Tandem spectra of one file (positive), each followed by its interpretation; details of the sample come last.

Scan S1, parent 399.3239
strong (>30%): 81.070 [C6H9+] 95.085 [C7H11+] 109.101 [C8H13+] 121.101 [C9H13+] 123.117 [C9H15+] 135.117 [C10H15+] 147.117 [C11H15+] 149.133 [C11H17+] 191.179 [C14H23+] 217.195 [C16H25+]
Assignment: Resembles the [M+H-2H2O]+ spectrum of Obeticholic acid (CCC1C(O)C2C3CCC(C(C)CCC(=O)O)C3(C)CCC2C2(C)CCC(O)CC12, m/z 385.3101); the precursor differs by +CH2. That gives C27H43O2+. Suggests one more CH2 (methylated form or homolog). The link is tentative. Retention 473 s.

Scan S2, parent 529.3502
strong (>30%): 95.086 [C7H11+] 109.101 [C8H13+] 119.085 [C9H11+] 175.148 [C13H19+] 187.148 [C14H19+] 193.159 [C13H21O+] 199.149 [C15H19+] 201.163 [C15H21+] 213.164 [C16H21+] 405.315 [C29H41O+]
Assignment: Ion formula C32H49O6+; adduct and structure open. Retention 472 s.

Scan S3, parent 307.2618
strong (>30%): 111.044 [C6H7O2+]
medium (5-30%): 69.070 [C5H9+] 81.070 [C6H9+] 83.086 [C6H11+] 95.085 [C7H11+] 107.086 [C8H11+] 109.101 [C8H13+] 121.101 [C9H13+] 167.107 [C10H15O2+] 181.122 [C11H17O2+]
Assignment: Ion formula C20H35O2+; adduct and structure open. Retention 447 s.

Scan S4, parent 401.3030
strong (>30%): 55.054 [C4H7+] 101.060 [C5H9O2+] 253.194 [C19H25+] 271.205 [C19H27O+] 283.242 [C21H31+]
medium (5-30%): 81.070 [C6H9+] 83.049 [C5H7O+] 85.065 [C5H9O+] 215.179 [C16H23+] 269.188
Assignment: Ion formula C26H41O3+; adduct and structure open. Class: Steroids and steroid derivatives. Retention 476 s.

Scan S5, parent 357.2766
strong (>30%): 255.210 [C19H27+] 273.221 [C19H29O+ loss of C5H8O]
medium (5-30%): 147.117 [C11H15+] 161.132 [C12H17+]
weak (<5%): 107.085 121.101 135.117 145.101 159.117 [C12H15+] 173.133 [C13H17+]
Assignment: Ion formula C24H37O2+; adduct and structure open. Class: Steroids and steroid derivatives. Retention 464 s.
Candidates, with the chance of each: 4% 3-(Tetrahydro-2H-pyran-2-yloxy)androst-5-en-17-ol, CC12CCC(OC3CCCCO3)CC1=CCC1C2CCC2(C)C(O)CCC12 as [M+H-H2O]+; 4% CC12CCC(OC3=CCCC3)CC1=CCC1C2CCC2(C)C(O)CCC12 as [M+H]+ (in silico); 3% CC12CCC3C(CCC4=CCCCC43CO)C1CCC2OC1=CCCC1 as [M+H]+; 89% not listed

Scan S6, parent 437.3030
strong (>30%): 121.101 [C9H13+] 135.080 [C9H11O+] 185.132 [C14H17+] 187.148 [C14H19+] 205.159 [C14H21O+] 275.227 391.299 [C28H39O+ loss of CH2O2] 397.199
medium (5-30%): 95.085 [C7H11+] 119.086 [C9H11+]
Assignment: Ion formula C29H41O3+; adduct and structure open. Retention 471 s.

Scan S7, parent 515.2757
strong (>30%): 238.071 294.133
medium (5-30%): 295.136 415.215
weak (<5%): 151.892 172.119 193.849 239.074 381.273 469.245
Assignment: No confident match or formula. Retention 461 s.

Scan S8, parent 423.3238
strong (>30%): 95.085 [C7H11+] 109.101 [C8H13+] 119.086 [C9H11+] 121.101 [C9H13+] 161.133 [C12H17+] 163.148 [C12H19+] 175.148 [C13H19+] 187.148 [C14H19+] 189.164 [C14H21+] 201.164 [C15H21+]
Assignment: Ion formula C29H43O2+; adduct and structure open. Retention 473 s.

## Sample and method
Source: Ovis aries
Mass spectrometer: Q Exactive
Study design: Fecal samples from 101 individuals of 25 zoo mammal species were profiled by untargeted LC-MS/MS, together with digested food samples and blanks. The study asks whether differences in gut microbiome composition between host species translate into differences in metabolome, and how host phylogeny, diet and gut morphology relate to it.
This injection: method: LC-MS/MS, Q Exactive, DDA; material: feces; extract: 50% methanol
Project: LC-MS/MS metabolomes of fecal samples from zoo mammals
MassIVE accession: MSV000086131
